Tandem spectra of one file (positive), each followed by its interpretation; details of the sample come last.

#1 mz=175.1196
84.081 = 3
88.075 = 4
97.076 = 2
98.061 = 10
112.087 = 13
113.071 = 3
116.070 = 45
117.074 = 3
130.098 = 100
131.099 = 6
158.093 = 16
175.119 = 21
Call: The ion is C6H15N4O2+. Likely class: Carboxylic acids and derivatives. Confidence 1.00. Retention time: 0.5 min.
Assigned peaks: 175.119 precursor; 158.093 C6H12N3O2+ (loss of NH3); 130.098 C5H12N3O+ (loss of CH3NO); 116.070 C5H10NO2+ (loss of CH5N3); 112.087 C5H10N3+ (loss of CH5NO2); 98.061 C5H8NO+ (loss of CH7N3O)

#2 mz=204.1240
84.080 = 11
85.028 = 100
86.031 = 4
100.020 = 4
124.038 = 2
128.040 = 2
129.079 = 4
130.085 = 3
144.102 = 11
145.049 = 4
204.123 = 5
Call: The ion is C9H18NO4+. Confidence 1.00. Retention time: 0.6 min.
Assigned peaks: 204.123 precursor; 144.102 C7H14NO2+ (loss of C2H4O2); 85.028 C4H5O2+; 84.080 C5H10N+

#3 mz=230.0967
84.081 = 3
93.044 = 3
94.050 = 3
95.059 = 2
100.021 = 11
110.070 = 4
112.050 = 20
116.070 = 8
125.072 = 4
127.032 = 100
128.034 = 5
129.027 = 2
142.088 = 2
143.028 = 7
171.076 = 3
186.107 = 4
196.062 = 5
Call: The ion is C9H16N3O2S+. Confidence 1.00. Retention time: 0.6 min.
Assigned peaks: 143.028 C5H7N2OS+ (loss of C4H9NO); 127.032 C5H7N2S+; 125.072 C6H9N2O+; 116.070 C5H10NO2+; 112.050 C4H6N3O+; 100.021 C4H6NS+

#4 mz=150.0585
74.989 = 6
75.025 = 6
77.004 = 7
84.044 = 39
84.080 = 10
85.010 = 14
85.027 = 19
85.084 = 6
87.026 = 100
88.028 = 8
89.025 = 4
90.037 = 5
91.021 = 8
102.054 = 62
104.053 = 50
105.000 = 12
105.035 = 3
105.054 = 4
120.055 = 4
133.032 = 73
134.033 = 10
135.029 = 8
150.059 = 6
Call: The ion is C5H12NO2S+. Likely class: Carboxylic acids and derivatives. Confidence 1.00. Retention time: 0.8 min.
Assigned peaks: 150.059 precursor; 133.032 C5H9O2S+ (loss of NH3); 105.000 C3H5O2S+ (loss of C2H7N); 104.053 C4H10NS+ (loss of CH2O2); 102.054 C4H8NO2+ (loss of CH4S); 91.021 C3H7OS+ (loss of C2H5NO); 90.037 C3H8NS+ (loss of C2H4O2); 87.026 C4H7S+ (loss of CH5NO2); 85.027 C4H5O2+ (loss of CH7NS); 85.010 C4H5S+ (loss of CH7NO2); 84.080 C5H10N+ (loss of H2O2S); 84.044 C4H6NO+ (loss of CH6OS)

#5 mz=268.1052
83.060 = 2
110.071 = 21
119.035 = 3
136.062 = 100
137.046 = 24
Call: Adenosine, Nc1ncnc2c1ncn2C1OC(CO)C(O)C1O; C10H13N5O4, [M+H]+. No standard was run. Confidence 0.90. Retention time: 1.0 min.
Structure candidates for C10H13N5O4 [M+H]+, most likely first: Adenosine, Nc1ncnc2c1ncn2C1OC(CO)C(O)C1O: 90%; other: 10%
Assigned peaks: 137.046 C5H5N4O+; 136.062 C5H6N5+ protonated adenine; 110.071 C5H8N3+

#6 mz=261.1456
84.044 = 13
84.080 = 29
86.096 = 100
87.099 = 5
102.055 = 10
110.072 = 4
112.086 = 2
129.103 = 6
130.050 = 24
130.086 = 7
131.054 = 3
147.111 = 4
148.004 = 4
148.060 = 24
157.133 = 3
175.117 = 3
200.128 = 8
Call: Level 3: C11H20N2O5 | [M+H]+ | Leu-Glu or isomer | CC(C)CC(N)C(=O)NC(CCC(=O)O)C(=O)O. Retention time: 1.1 min.
Assigned peaks: 148.060 C5H10NO4+; 130.086 C6H12NO2+; 130.050 C5H8NO3+; 129.103 C6H13N2O+; 102.055 C4H8NO2+; 86.096 C5H12N+; 84.080 C5H10N+; 84.044 C4H6NO+

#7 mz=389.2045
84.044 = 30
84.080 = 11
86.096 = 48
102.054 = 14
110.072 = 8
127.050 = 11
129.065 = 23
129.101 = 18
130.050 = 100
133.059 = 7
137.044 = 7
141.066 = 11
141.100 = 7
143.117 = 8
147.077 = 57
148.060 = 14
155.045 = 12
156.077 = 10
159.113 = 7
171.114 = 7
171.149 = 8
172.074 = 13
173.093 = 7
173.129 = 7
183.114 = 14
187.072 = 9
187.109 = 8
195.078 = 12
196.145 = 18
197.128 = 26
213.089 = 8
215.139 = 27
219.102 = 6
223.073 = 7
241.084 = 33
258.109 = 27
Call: Ion C16H29N4O7+, likely [M+H]+ of C16H28N4O7; structure open. Confidence 0.93. Retention time: 1.1 min.
Structure candidates for C16H28N4O7 [M+H]+, most likely first: Glu-Gln-Leu, CC(C)CC(NC(=O)C(CCC(N)=O)NC(=O)C(N)CCC(=O)O)C(=O)O: 5%; Leu-Glu-Gln, CC(C)CC(N)C(=O)NC(CCC(=O)O)C(=O)NC(CCC(N)=O)C(=O)O: 5%; other: 90%
Assigned peaks: 258.109 C10H16N3O5+; 219.102 C13H15O3+; 215.139 C10H19N2O3+; 197.128 C10H17N2O2+; 195.078 C12H9N3+•; 171.149 C9H19N2O+; 159.113 C7H15N2O2+; 156.077 C6H10N3O2+; 155.045 C6H7N2O3+; 148.060 C5H10NO4+; 147.077 C5H11N2O3+; 143.117 C7H15N2O+; 141.066 C6H9N2O2+; 137.044 C4H9O5+; 133.059 C4H9N2O3+; 130.050 C5H8NO3+; 129.101 C6H13N2O+; 129.065 C5H9N2O2+; 127.050 C5H7N2O2+; 102.054 C4H8NO2+; 86.096 C5H12N+; 84.080 C5H10N+; 84.044 C4H6NO+

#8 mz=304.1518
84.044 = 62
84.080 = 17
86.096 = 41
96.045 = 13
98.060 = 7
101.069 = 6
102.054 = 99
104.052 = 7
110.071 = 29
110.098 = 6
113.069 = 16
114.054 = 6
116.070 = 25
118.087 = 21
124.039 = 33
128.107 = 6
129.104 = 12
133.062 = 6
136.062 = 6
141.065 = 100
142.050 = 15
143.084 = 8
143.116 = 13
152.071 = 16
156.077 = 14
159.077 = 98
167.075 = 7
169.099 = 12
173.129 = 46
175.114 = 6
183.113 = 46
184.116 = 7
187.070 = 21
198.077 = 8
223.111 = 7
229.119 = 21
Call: Ion C12H22N3O6+, likely [M+H]+ of C12H21N3O6; structure open. Confidence 0.95. Retention time: 1.1 min.
Structure candidates for C12H21N3O6 [M+H]+, most likely first: Gly-Glu-Val, CC(C)C(NC(=O)C(CCC(=O)O)NC(=O)CN)C(=O)O: 50%; other: 50%
Assigned peaks: 229.119 C10H17N2O4+ (loss of C2H5NO2); 198.077 C9H12NO4+; 187.070 C7H11N2O4+; 183.113 C9H15N2O2+; 159.077 C6H11N2O3+; 156.077 C6H10N3O2+; 152.071 C8H10NO2+; 142.050 C6H8NO3+; 141.065 C6H9N2O2+; 128.107 C7H14NO+; 124.039 C6H6NO2+; 118.087 C5H12NO2+; 116.070 C5H10NO2+; 110.071 C5H8N3+; 102.054 C4H8NO2+; 98.060 C5H8NO+; 96.045 C5H6NO+; 86.096 C5H12N+; 84.080 C5H10N+; 84.044 C4H6NO+

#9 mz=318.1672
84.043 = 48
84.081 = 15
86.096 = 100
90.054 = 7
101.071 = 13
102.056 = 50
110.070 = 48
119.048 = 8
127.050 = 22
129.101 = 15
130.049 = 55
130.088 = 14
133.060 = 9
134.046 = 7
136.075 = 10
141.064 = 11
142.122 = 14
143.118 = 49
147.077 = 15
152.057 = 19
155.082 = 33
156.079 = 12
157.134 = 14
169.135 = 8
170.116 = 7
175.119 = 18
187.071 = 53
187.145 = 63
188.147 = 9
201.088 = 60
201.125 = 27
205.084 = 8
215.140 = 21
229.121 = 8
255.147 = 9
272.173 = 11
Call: Ion C13H24N3O6+, likely [M+H]+ of C13H23N3O6; structure open. Confidence 0.97. Retention time: 1.1 min.
Assigned peaks: 215.140 C10H19N2O3+; 201.125 C12H15N3+•; 201.088 C11H11N3O+•; 187.145 C9H19N2O2+; 187.071 C7H11N2O4+; 170.116 C9H16NO2+; 155.082 C7H11N2O2+; 152.057 C7H8N2O2+•; 147.077 C5H11N2O3+; 143.118 C7H15N2O+; 142.122 C8H16NO+; 136.075 C8H10NO+; 133.060 C4H9N2O3+; 130.049 C5H8NO3+; 127.050 C5H7N2O2+; 119.048 C8H7O+; 110.070 C5H8N3+; 102.056 C4H8NO2+; 101.071 C4H9N2O+; 90.054 C3H8NO2+; 86.096 C5H12N+; 84.081 C5H10N+; 84.043 C4H6NO+

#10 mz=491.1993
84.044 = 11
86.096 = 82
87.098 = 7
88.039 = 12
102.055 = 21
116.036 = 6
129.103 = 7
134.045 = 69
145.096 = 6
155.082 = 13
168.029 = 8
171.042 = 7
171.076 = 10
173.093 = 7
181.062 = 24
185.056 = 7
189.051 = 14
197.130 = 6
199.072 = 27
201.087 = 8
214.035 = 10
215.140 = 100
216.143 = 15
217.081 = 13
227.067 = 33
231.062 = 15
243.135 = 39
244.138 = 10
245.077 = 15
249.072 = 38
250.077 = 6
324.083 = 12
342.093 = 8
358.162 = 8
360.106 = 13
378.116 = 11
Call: Ion C19H31N4O11+, likely [M+H]+ of C19H30N4O11; structure open. Likely class: Polypeptides. Confidence 0.98. Retention time: 1.2 min.
Structure candidates for C19H30N4O11 [M+H]+, most likely first: CC(C)CC(N)C(=O)NC(CCC(=O)O)C(=O)NC(CC(=O)O)C(=O)NC(CC(=O)O)C(=O)O (in silico): 9%; CCC(C)C(N)C(=O)NC(CCC(=O)O)C(=O)NC(CC(=O)O)C(=O)NC(CC(=O)O)C(=O)O (in silico): 7%; other: 84%
Assigned peaks: 342.093 C13H16N3O8+; 324.083 C15H16O8+•; 249.072 C8H13N2O7+; 245.077 C9H13N2O6+; 243.135 C14H17N3O+•; 231.062 C11H9N3O3+•; 227.067 C9H11N2O5+; 217.081 C8H13N2O5+; 215.140 C10H19N2O3+; 214.035 C8H8NO6+; 201.087 C8H13N2O4+; 189.051 C6H9N2O5+; 185.056 C7H9N2O4+; 171.076 C7H11N2O3+; 168.029 C7H6NO4+; 145.096 C6H13N2O2+; 134.045 C4H8NO4+; 102.055 C4H8NO2+; 88.039 C3H6NO2+; 86.096 C5H12N+; 84.044 C4H6NO+

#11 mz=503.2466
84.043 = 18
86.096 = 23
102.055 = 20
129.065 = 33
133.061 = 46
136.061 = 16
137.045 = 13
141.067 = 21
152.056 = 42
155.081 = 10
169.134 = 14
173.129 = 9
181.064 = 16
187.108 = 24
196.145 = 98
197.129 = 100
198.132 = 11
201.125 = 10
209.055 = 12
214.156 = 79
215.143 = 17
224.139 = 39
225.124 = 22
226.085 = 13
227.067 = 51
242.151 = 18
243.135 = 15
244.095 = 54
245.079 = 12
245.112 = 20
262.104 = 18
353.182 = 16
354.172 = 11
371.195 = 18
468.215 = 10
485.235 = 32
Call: Ion C20H35N6O9+, likely [M+H]+ of C20H34N6O9; structure open. Confidence 0.95. Retention time: 1.2 min.
Structure candidates for C20H34N6O9 [M+H]+, most likely first: CC(C)CC(NC(=O)C(N)CCC(N)=O)C(=O)NC(CCC(=O)O)C(=O)NC(CC(N)=O)C(=O)O (in silico): 12%; CCC(C)C(NC(=O)C(N)CCC(N)=O)C(=O)NC(CCC(=O)O)C(=O)NC(CC(N)=O)C(=O)O (in silico): 4%; other: 84%
Assigned peaks: 485.235 C20H33N6O8+ (loss of H2O); 245.112 C10H17N2O5+; 245.079 C10H9N6O2+; 243.135 C12H15N6+; 226.085 C14H12NO2+; 225.124 C11H17N2O3+; 224.139 C11H18N3O2+; 215.143 C15H19O+; 214.156 C10H20N3O2+; 209.055 C9H9N2O4+; 197.129 C10H17N2O2+; 196.145 C10H18N3O+; 181.064 C13H9O+; 173.129 C8H17N2O2+; 169.134 C9H17N2O+; 155.081 C7H11N2O2+; 137.045 C5H5N4O+; 133.061 C4H9N2O3+; 129.065 C5H9N2O2+; 102.055 C4H8NO2+; 86.096 C5H12N+

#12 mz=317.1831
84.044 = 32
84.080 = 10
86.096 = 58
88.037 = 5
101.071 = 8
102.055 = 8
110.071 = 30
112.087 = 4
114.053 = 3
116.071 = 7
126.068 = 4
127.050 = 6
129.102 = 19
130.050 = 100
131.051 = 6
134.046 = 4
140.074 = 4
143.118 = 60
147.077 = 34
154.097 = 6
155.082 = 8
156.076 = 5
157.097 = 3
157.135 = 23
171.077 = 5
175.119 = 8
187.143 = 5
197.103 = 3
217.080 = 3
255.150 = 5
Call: Ion C13H25N4O5+, likely [M+H]+ of C13H24N4O5; structure open. Confidence 0.94. Retention time: 1.3 min.
Structure candidates for C13H24N4O5 [M+H]+, most likely first: Gly-Leu-Gln, CC(C)CC(NC(=O)CN)C(=O)NC(CCC(N)=O)C(=O)O: 16%; Gly-Ile-Gln, CCC(C)C(NC(=O)CN)C(=O)NC(CCC(N)=O)C(=O)O: 12%; other: 72%
Assigned peaks: 187.143 C9H19N2O2+; 175.119 C6H15N4O2+; 171.077 C7H11N2O3+; 156.076 C6H10N3O2+; 155.082 C7H11N2O2+; 154.097 C7H12N3O+; 147.077 C5H11N2O3+; 143.118 C7H15N2O+; 130.050 C5H8NO3+; 129.102 C6H13N2O+; 127.050 C5H7N2O2+; 116.071 C5H10NO2+; 110.071 C5H8N3+; 102.055 C4H8NO2+; 101.071 C4H9N2O+; 86.096 C5H12N+; 84.080 C5H10N+; 84.044 C4H6NO+

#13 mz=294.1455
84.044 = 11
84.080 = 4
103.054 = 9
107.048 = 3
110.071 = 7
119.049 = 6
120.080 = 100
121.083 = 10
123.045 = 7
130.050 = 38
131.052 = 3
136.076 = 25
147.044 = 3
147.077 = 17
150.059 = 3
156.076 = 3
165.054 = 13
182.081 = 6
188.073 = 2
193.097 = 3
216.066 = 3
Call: [M+H]+ of C14H19N3O4. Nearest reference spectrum Phe-Gln, NC(=O)CCC(NC(=O)C(N)Cc1ccccc1)C(=O)O; the fit is partial, so an isomer is as likely. Retention time: 1.3 min.
Assigned peaks: 136.076 C8H10NO+; 130.050 C5H8NO3+; 120.080 C8H10N+; 84.044 C4H6NO+

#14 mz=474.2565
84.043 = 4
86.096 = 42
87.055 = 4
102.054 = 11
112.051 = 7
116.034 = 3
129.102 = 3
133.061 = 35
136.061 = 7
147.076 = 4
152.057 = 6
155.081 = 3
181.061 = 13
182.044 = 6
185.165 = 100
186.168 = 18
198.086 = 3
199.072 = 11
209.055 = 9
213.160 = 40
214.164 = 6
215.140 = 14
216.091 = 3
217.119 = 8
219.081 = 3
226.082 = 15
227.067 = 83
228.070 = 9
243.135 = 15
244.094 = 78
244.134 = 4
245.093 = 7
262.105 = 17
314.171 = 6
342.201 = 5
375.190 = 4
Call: Ion C20H36N5O8+, likely [M+H]+ of C20H35N5O8; structure open. Confidence 0.98. Retention time: 1.5 min.
Assigned peaks: 342.201 C16H28N3O5+; 314.171 C14H24N3O5+; 245.093 C13H13N2O3+; 243.135 C14H17N3O+•; 227.067 C9H11N2O5+; 226.082 C9H12N3O4+; 217.119 C9H17N2O4+; 215.140 C13H17N3+•; 213.160 C11H21N2O2+; 209.055 C9H9N2O4+; 199.072 C8H11N2O4+; 185.165 C10H21N2O+; 182.044 C8H8NO4+; 181.061 C8H9N2O3+; 152.057 C5H6N5O+; 136.061 C5H6N5+; 133.061 C4H9N2O3+; 112.051 C4H6N3O+; 102.054 C4H8NO2+; 87.055 C3H7N2O+; 86.096 C5H12N+; 84.043 C4H6NO+

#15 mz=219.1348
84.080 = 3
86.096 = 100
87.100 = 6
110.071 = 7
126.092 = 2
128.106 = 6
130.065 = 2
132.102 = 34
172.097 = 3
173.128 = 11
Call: Ion C9H19N2O4+, likely [M+H]+ of C9H18N2O4; structure open. Likely class: Carboxylic acids and derivatives. Confidence 0.99. Retention time: 1.6 min.
Structure candidates for C9H18N2O4 [M+H]+, most likely first: Serylleucine, CC(C)CC(NC(=O)C(N)CO)C(=O)O: 30%; Ser-Ile, CCC(C)C(NC(=O)C(N)CO)C(=O)O: 6%; other: 64%
Assigned peaks: 173.128 C8H17N2O2+ (loss of CH2O2); 132.102 C6H14NO2+ (loss of C3H5NO2); 128.106 C7H14NO+ (loss of C2H5NO3); 86.096 C5H12N+

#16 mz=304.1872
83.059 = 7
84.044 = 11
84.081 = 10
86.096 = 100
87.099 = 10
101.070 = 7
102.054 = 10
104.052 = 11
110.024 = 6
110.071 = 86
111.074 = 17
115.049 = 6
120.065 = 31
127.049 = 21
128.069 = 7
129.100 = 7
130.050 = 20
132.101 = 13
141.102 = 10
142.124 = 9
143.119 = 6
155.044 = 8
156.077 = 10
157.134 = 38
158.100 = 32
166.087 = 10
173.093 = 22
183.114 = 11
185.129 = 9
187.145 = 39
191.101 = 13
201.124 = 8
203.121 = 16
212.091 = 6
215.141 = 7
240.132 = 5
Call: Ion C13H26N3O5+, likely [M+H]+ of C13H25N3O5; structure open. Confidence 0.94. Retention time: 1.7 min.
Structure candidates for C13H25N3O5 [M+H]+, most likely first: Ala-Ile-Thr, CCC(C)C(NC(=O)C(C)N)C(=O)NC(C(=O)O)C(C)O: 7%; Ala-Leu-Thr, CC(C)CC(NC(=O)C(C)N)C(=O)NC(C(=O)O)C(C)O: 5%; other: 88%
Assigned peaks: 212.091 C10H14NO4+ (loss of C3H12N2O); 185.129 C9H17N2O2+; 166.087 C9H12NO2+; 157.134 C8H17N2O+; 156.077 C6H10N3O2+; 155.044 C6H7N2O3+; 141.102 C7H13N2O+; 132.101 C6H14NO2+; 130.050 C5H8NO3+; 120.065 C4H10NO3+; 110.071 C5H8N3+; 110.024 C5H4NO2+; 102.054 C4H8NO2+; 101.070 C4H9N2O+; 86.096 C5H12N+; 84.081 C5H10N+; 84.044 C4H6NO+

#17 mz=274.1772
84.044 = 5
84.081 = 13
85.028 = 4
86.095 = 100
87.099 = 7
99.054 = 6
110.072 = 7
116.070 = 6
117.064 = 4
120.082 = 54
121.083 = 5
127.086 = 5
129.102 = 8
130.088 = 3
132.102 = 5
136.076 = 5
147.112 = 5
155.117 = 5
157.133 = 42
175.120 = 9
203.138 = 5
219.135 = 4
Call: Ion C12H24N3O4+, likely [M+H]+ of C12H23N3O4; structure open. Confidence 0.94. Retention time: 1.7 min.
Structure candidates for C12H23N3O4 [M+H]+, most likely first: Ala-Leu-Ala, CC(C)CC(NC(=O)C(C)N)C(=O)NC(C)C(=O)O: 17%; Ala-Ile-Ala, CCC(C)C(NC(=O)C(C)N)C(=O)NC(C)C(=O)O: 10%; Ala-Ala-Ile, CCC(C)C(NC(=O)C(C)NC(=O)C(C)N)C(=O)O: 7%; Leu-Ala-Ala, CC(C)CC(N)C(=O)NC(C)C(=O)NC(C)C(=O)O: 4%; other: 62%
Assigned peaks: 219.135 C9H19N2O4+ (loss of C3H5N); 203.138 C9H19N2O3+ (loss of C3H5NO); 157.133 C8H17N2O+; 155.117 C8H15N2O+; 147.112 C6H15N2O2+; 136.076 C8H10NO+; 132.102 C6H14NO2+; 129.102 C6H13N2O+; 127.086 C6H11N2O+; 116.070 C5H10NO2+; 86.095 C5H12N+; 85.028 C4H5O2+; 84.081 C5H10N+; 84.044 C4H6NO+

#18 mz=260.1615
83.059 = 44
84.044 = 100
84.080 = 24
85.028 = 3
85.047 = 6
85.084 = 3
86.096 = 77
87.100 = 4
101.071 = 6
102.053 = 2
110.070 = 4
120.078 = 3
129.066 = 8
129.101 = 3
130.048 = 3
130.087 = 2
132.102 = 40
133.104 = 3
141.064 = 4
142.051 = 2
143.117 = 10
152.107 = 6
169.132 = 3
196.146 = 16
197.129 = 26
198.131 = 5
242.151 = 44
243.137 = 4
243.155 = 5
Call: Ion C11H22N3O4+, likely [M+H]+ of C11H21N3O4; structure open. Likely class: Carboxylic acids and derivatives. Confidence 0.96. Retention time: 1.7 min.
Structure candidates for C11H21N3O4 [M+H]+, most likely first: Gln-Ile, CCC(C)C(NC(=O)C(N)CCC(N)=O)C(=O)O: 10%; Gln-Leu, CC(C)CC(NC(=O)C(N)CCC(N)=O)C(=O)O: 6%; other: 84%
Assigned peaks: 242.151 C11H20N3O3+ (loss of H2O); 197.129 C10H17N2O2+ (loss of CH5NO2); 152.107 C9H14NO+; 143.117 C7H15N2O+; 132.102 C6H14NO2+; 129.066 C5H9N2O2+; 110.070 C5H8N3+; 101.071 C4H9N2O+; 86.096 C5H12N+; 84.080 C5H10N+; 84.044 C4H6NO+; 83.059 C4H7N2+

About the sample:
Sample origin: Kyphosus hawaiiensis
Acquired on: maXis
Preparation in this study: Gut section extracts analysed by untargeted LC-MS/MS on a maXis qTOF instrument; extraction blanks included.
Treatment: wild diet
Setting: wild-caught
Material: pyloric caeca
Study: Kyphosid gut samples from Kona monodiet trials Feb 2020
